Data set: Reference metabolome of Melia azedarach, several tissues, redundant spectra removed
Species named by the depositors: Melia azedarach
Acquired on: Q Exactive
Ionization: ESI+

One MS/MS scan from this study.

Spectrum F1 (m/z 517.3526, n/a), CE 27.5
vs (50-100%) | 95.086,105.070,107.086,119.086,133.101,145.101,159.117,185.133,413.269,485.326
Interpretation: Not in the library, but it fragments like 3-O-Acetyl-16alpha-hydroxytrametenolic acid (CC(=O)OC1CCC2(C)C3=C(CCC2C1(C)C)C1(C)CC(O)C(C(CCC=C(C)C)C(=O)O)C1(C)CC3) offset by +1.9793 = +O -CH2. Ion C31H49O6+, neutral C31H48O6. The link is tentative.
Assigned peaks: 185.133 C14H17+; 159.117 C12H15+; 145.101 C11H13+; 133.101 C10H13+; 119.086 C9H11+; 107.086 C8H11+; 105.070 C8H9+; 95.086 C7H11+
